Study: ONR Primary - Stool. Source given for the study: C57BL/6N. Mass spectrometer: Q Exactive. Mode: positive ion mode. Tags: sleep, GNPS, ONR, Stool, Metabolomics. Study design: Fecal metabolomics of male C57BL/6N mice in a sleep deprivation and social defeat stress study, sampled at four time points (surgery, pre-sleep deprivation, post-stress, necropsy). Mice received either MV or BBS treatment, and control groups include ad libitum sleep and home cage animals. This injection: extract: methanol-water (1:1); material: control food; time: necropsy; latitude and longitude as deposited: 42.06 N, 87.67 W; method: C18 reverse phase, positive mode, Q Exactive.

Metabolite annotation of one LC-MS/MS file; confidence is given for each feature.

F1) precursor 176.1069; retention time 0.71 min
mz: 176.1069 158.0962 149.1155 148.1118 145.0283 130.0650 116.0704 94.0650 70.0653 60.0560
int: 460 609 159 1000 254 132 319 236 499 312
assignment: [C11H14NO+ precursor] [C11H12N+] - [C10H14N+] - [C9H8N+] - [C6H8N+] [C4H8N+] -
Annotation: Composition C11H14NO+; not identified further.

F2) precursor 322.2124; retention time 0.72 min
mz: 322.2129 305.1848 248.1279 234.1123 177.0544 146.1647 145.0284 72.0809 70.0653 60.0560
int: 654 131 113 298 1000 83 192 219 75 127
assignment: [C17H28N3O3+ precursor] [C17H25N2O3+] [C14H18NO3+] [C13H16NO3+] [C10H9O3+] [C7H20N3+] [C9H5O2+] [C4H10N+] [C4H8N+] -
Annotation: C17H28N3O3+; most likely C17H27N3O3 as [M+H]+. No structure assigned.
Structure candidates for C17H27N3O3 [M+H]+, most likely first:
  COc1cc(C=CC(=O)NCCCNCCCCN)ccc1O (in silico), p=18%
  COc1cc(C=CC(=O)NCCCCNCCCN)ccc1O, p=16%
  something else, p=66%

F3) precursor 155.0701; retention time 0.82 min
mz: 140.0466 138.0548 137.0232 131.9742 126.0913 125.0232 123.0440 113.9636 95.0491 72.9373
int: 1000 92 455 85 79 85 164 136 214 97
assignment: [C7H8O3+•] - - - - [C6H5O3+] [C7H7O2+] - [C6H7O+] -
Annotation: C8H11O3+; most likely C8H10O3 as [M+H]+. No structure assigned.
Structure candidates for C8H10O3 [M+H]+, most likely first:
  Syringol, COc1cccc(OC)c1O, p=34%
  2,4-Dimethoxyphenol, COc1ccc(O)c(OC)c1, p=5%
  2,5-Dimethoxyphenol, COc1ccc(OC)c(O)c1, p=4%
  something else, p=57%

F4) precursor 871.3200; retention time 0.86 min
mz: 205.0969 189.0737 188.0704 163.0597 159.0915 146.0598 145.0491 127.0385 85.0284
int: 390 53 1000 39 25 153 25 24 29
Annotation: Unassigned.

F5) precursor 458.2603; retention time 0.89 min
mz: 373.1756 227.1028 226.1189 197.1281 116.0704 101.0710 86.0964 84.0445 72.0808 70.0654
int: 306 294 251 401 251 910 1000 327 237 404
assignment: - [C10H15N2O4+] [C10H16N3O3+] [C10H17N2O2+] [C5H10NO2+] [C4H9N2O+] [C5H12N+] [C4H6NO+] [C4H10N+] [C4H8N+]
Annotation: C20H36N5O7+; most likely C20H35N5O7 as [M+H]+. No structure assigned.
Structure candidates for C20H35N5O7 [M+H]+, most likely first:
  CC(C)CC(N)C(=O)NC(C(=O)NC(CCC(N)=O)C(=O)N1CCCC1C(=O)O)C(C)O (in silico), p=7%
  CCC(C)C(N)C(=O)NC(C(=O)NC(CCC(N)=O)C(=O)N1CCCC1C(=O)O)C(C)O (in silico), p=4%
  something else, p=89%

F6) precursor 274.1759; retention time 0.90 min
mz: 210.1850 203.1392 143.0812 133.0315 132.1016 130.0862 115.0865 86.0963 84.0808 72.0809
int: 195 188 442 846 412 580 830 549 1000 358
assignment: - [C9H19N2O3+] [C6H11N2O2+] - [C6H14NO2+] [C6H12NO2+] [C5H11N2O+] [C5H12N+] [C5H10N+] [C4H10N+]
Annotation: C12H24N3O4+; most likely C12H23N3O4 as [M+H]+. No structure assigned.
Structure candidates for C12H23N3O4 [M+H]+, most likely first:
  Ala-Ala-Leu, CC(C)CC(NC(=O)C(C)NC(=O)C(C)N)C(=O)O, p=7%
  Ala-Ala-Ile, CCC(C)C(NC(=O)C(C)NC(=O)C(C)N)C(=O)O, p=3%
  something else, p=90%

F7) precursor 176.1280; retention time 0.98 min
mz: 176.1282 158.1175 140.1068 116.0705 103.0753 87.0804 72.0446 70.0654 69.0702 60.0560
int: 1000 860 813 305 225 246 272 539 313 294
assignment: [C8H18NO3+ precursor] [C8H16NO2+] [C8H14NO+] [C5H10NO2+] [C5H11O2+] [C5H11O+] [C3H6NO+] [C4H8N+] [C5H9+] -
Annotation: C8H18NO3+; most likely C8H17NO3 as [M+H]+. No structure assigned.

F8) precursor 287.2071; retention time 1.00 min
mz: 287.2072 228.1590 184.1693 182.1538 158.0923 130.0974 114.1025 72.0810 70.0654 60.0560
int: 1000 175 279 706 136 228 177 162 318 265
assignment: [C13H27N4O3+ precursor] [C12H22NO3+] [C11H22NO+] [C11H20NO+] [C6H12N3O2+] [C5H12N3O+] [C5H12N3+] [C4H10N+] [C4H8N+] -
Annotation: C13H27N4O3+; most likely C13H26N4O3 as [M+H]+. No structure assigned. Class: Carboxylic acids and derivatives.
